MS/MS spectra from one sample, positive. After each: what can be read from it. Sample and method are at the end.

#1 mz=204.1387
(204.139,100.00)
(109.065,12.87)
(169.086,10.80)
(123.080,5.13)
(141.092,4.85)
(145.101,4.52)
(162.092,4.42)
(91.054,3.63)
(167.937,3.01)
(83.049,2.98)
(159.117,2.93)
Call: The ion is C13H18NO+. tR 4.1 min.
Peak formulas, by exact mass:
  83.049 = C5H7O+
  91.054 = C7H7+
  109.065 = C7H9O+ (loss of C6H9N)
  123.080 = C8H11O+ (loss of C5H7N)
  145.101 = C11H13+ (loss of C2H5NO)
  159.117 = C12H15+ (loss of CH3NO)
  162.092 = C10H12NO+ (loss of C3H6)
  204.139 = C13H18NO+ precursor

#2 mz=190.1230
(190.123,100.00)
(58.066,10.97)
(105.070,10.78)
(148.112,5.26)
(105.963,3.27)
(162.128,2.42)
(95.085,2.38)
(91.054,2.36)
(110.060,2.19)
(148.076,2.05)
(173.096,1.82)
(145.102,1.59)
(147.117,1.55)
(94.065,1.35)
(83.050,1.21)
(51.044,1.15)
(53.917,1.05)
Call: C12H16NO+; most likely C12H15NO as [M+H]+. No structure assigned. tR 4.1 min.
Peak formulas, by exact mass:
  58.066 = C3H8N+
  83.050 = C5H7O+
  91.054 = C7H7+ (loss of C5H9NO)
  94.065 = C6H8N+ (loss of C6H8O)
  95.085 = C7H11+ (loss of C5H5NO)
  105.070 = C8H9+ (loss of C4H7NO)
  110.060 = C6H8NO+ (loss of C6H8)
  145.102 = C11H13+ (loss of CH3NO)
  147.117 = C11H15+ (loss of HNCO)
  148.076 = C9H10NO+ (loss of C3H6)
  148.112 = C10H14N+ (loss of C2H2O)
  162.128 = C11H16N+ (loss of CO)
  173.096 = C12H13O+ (loss of NH3)
  190.123 = C12H16NO+ precursor

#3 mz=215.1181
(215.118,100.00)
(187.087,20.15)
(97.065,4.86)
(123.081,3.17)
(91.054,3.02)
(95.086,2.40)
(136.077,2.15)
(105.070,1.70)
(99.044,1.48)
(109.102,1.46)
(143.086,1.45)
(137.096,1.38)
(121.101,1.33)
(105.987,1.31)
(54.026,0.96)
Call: C13H15N2O+; most likely C13H14N2O as [M+H]+. No structure assigned. tR 4.1 min.
Peak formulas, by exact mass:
  91.054 = C7H7+
  95.086 = C7H11+
  97.065 = C6H9O+
  105.070 = C8H9+
  121.101 = C9H13+ (loss of C4H2N2O)
  123.081 = C8H11O+ (loss of C5H4N2)
  136.077 = C8H10NO+ (loss of C5H5N)
  137.096 = C9H13O+ (loss of C4H2N2)
  143.086 = C11H11+ (loss of C2H4N2O)
  187.087 = C11H11N2O+ (loss of C2H4)
  215.118 = C13H15N2O+ precursor

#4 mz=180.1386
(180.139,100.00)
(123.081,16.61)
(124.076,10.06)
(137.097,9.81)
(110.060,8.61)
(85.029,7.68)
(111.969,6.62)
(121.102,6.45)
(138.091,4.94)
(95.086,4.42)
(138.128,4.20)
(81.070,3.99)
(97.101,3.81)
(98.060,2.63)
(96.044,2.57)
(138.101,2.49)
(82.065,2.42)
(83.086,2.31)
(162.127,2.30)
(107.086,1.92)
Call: The ion is C11H18NO+. tR 4.0 min.
Peak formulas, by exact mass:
  81.070 = C6H9+ (loss of C5H9NO)
  82.065 = C5H8N+ (loss of C6H10O)
  83.086 = C6H11+ (loss of C5H7NO)
  95.086 = C7H11+ (loss of C4H7NO)
  96.044 = C5H6NO+ (loss of C6H12)
  97.101 = C7H13+ (loss of C4H5NO)
  98.060 = C5H8NO+ (loss of C6H10)
  107.086 = C8H11+ (loss of C3H7NO)
  110.060 = C6H8NO+ (loss of C5H10)
  121.102 = C9H13+ (loss of C2H5NO)
  123.081 = C8H11O+ (loss of C3H7N)
  124.076 = C7H10NO+ (loss of C4H8)
  137.097 = C9H13O+ (loss of C2H5N)
  138.091 = C8H12NO+ (loss of C3H6)
  138.128 = C9H16N+ (loss of C2H2O)
  162.127 = C11H16N+ (loss of H2O)
  180.139 = C11H18NO+ precursor

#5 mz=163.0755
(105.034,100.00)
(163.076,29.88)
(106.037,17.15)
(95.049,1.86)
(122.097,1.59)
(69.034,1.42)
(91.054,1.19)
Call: The ion is C10H11O2+. tR 4.0 min.
Peak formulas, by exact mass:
  105.034 = C7H5O+ (loss of C3H6O)
  163.076 = C10H11O2+ precursor
Structure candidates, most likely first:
  Allyl benzoate, C=CCOC(=O)c1ccccc1 as [M+H]+ (13%)
  Benzoylacetone, CC(=O)CC(=O)c1ccccc1 as [M+H]+ (11%)
  3-hydroxypropyl benzoate, O=C(OCCCO)c1ccccc1 as [M+H-H2O]+ (6%)
  other (70%)

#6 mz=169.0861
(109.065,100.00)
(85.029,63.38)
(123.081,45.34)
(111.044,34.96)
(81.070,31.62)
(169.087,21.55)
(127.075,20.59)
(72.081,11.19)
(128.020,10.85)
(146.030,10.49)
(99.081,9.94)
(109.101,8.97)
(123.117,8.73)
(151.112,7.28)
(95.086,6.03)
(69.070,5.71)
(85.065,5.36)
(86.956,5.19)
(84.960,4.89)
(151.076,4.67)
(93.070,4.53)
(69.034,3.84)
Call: The ion is C9H13O3+. tR 4.1 min.
Peak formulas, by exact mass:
  69.070 = C5H9+
  81.070 = C6H9+ (loss of C3H4O3)
  85.029 = C4H5O2+ (loss of C5H8O)
  85.065 = C5H9O+ (loss of C4H4O2)
  93.070 = C7H9+ (loss of C2H4O3)
  95.086 = C7H11+ (loss of C2H2O3)
  99.081 = C6H11O+ (loss of C3H2O2)
  109.065 = C7H9O+ (loss of C2H4O2)
  111.044 = C6H7O2+ (loss of C3H6O)
  123.081 = C8H11O+ (loss of CH2O2)
  127.075 = C7H11O2+ (loss of C2H2O)
  151.076 = C9H11O2+ (loss of H2O)
  169.087 = C9H13O3+ precursor

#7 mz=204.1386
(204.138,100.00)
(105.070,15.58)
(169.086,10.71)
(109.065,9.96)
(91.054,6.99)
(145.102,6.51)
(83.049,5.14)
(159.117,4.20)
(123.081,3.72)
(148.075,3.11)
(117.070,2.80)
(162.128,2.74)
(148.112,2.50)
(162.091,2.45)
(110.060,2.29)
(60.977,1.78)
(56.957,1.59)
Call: The ion is C13H18NO+. tR 4.1 min.
Peak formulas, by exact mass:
  83.049 = C5H7O+
  91.054 = C7H7+
  105.070 = C8H9+ (loss of C5H9NO)
  109.065 = C7H9O+ (loss of C6H9N)
  110.060 = C6H8NO+ (loss of C7H10)
  117.070 = C9H9+ (loss of C4H9NO)
  123.081 = C8H11O+ (loss of C5H7N)
  145.102 = C11H13+ (loss of C2H5NO)
  148.075 = C9H10NO+ (loss of C4H8)
  148.112 = C10H14N+ (loss of C3H4O)
  159.117 = C12H15+ (loss of CH3NO)
  162.128 = C11H16N+ (loss of C2H2O)
  204.138 = C13H18NO+ precursor

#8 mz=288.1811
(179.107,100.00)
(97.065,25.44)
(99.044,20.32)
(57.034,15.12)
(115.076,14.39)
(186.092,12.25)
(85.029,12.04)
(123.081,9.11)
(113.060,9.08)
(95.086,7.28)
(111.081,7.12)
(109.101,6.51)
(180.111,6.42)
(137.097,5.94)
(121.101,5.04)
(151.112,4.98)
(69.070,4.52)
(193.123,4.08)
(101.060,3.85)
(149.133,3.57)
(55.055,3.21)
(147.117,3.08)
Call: C14H26NO5+; most likely C14H22O5 as [M+NH4]+. No structure assigned. tR 4.0 min.
Peak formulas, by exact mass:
  57.034 = C3H5O+
  69.070 = C5H9+
  85.029 = C4H5O2+
  95.086 = C7H11+
  97.065 = C6H9O+
  99.044 = C5H7O2+
  109.101 = C8H13+
  111.081 = C7H11O+
  113.060 = C6H9O2+
  115.076 = C6H11O2+
  121.101 = C9H13+
  123.081 = C8H11O+
  137.097 = C9H13O+
  151.112 = C10H15O+
  179.107 = C11H15O2+
  186.092 = C12H12NO+
  193.123 = C12H17O2+ (loss of C2H9NO3)

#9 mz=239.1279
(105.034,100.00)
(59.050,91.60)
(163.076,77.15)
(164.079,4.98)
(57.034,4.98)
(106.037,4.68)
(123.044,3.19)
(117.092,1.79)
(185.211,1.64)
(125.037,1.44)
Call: C13H19O4+; most likely C13H18O4 as [M+H]+. No structure assigned. Class: Benzene and substituted derivatives. tR 4.0 min.
Peak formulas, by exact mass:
  57.034 = C3H5O+
  59.050 = C3H7O+
  105.034 = C7H5O+
  163.076 = C10H11O2+ (loss of C3H8O2)
Structure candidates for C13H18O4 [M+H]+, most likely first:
  1-(1-hydroxypropan-2-yloxy)propan-2-yl benzoate, CC(CO)OCC(C)OC(=O)c1ccccc1 (5%)
  3-(3-hydroxypropoxy)propyl benzoate, O=C(OCCCOCCCO)c1ccccc1 (4%)
  1-(2-hydroxypropoxy)propan-2-yl benzoate, CC(O)COCC(C)OC(=O)c1ccccc1 (3%)
  other (88%)

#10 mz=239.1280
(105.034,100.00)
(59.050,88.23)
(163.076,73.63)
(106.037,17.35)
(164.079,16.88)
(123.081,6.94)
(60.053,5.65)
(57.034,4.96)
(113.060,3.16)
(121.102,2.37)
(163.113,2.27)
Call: C13H19O4+; most likely C13H18O4 as [M+H]+. No structure assigned. Class: Benzene and substituted derivatives. tR 4.0 min.
Peak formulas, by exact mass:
  57.034 = C3H5O+
  59.050 = C3H7O+
  105.034 = C7H5O+
  123.081 = C8H11O+
  163.076 = C10H11O2+ (loss of C3H8O2)
Structure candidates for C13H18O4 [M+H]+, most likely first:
  1-(1-hydroxypropan-2-yloxy)propan-2-yl benzoate, CC(CO)OCC(C)OC(=O)c1ccccc1 (5%)
  3-(3-hydroxypropoxy)propyl benzoate, O=C(OCCCOCCCO)c1ccccc1 (4%)
  1-(2-hydroxypropoxy)propan-2-yl benzoate, CC(O)COCC(C)OC(=O)c1ccccc1 (3%)
  other (88%)

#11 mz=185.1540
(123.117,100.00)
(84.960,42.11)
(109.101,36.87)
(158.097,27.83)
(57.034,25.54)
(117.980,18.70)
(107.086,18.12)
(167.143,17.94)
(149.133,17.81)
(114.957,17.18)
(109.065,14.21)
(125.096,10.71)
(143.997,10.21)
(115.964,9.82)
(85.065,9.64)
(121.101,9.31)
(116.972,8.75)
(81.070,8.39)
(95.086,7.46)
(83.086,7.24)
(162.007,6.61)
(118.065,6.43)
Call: C11H21O2+; most likely C11H20O2 as [M+H]+. No structure assigned. tR 4.1 min.
Peak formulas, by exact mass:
  57.034 = C3H5O+
  81.070 = C6H9+
  83.086 = C6H11+
  85.065 = C5H9O+
  95.086 = C7H11+ (loss of C4H10O2)
  107.086 = C8H11+ (loss of C3H10O2)
  109.101 = C8H13+ (loss of C3H8O2)
  121.101 = C9H13+ (loss of C2H8O2)
  123.117 = C9H15+ (loss of C2H6O2)
  125.096 = C8H13O+ (loss of C3H8O)
  149.133 = C11H17+ (loss of 2 H2O)
  167.143 = C11H19O+ (loss of H2O)
Structure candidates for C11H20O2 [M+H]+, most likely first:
  undecane-2,9-dione, CCC(=O)CCCCCCC(C)=O (10%)
  CCC(=O)C1(C)CC(O)CC1(C)C (4%)
  other (86%)

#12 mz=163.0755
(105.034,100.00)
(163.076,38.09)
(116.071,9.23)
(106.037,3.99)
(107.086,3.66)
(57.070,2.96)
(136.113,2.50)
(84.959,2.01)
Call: The ion is C10H11O2+. tR 4.1 min.
Peak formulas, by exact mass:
  105.034 = C7H5O+ (loss of C3H6O)
  163.076 = C10H11O2+ precursor
Structure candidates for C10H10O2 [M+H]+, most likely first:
  Benzoylacetone, CC(=O)CC(=O)c1ccccc1 (48%)
  Allyl benzoate, C=CCOC(=O)c1ccccc1 (10%)
  other (42%)

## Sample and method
Sample origin: Homo sapiens
Mass spectrometer: Q Exactive
Study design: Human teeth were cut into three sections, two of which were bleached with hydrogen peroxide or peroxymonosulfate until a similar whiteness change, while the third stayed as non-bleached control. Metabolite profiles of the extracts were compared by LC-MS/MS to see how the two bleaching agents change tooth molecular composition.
Material: tooth crown (enamel and dentin)
Method: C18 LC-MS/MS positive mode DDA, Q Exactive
Treatment: hydrogen peroxide bleaching
Title: phase 3 300 human teeth samples
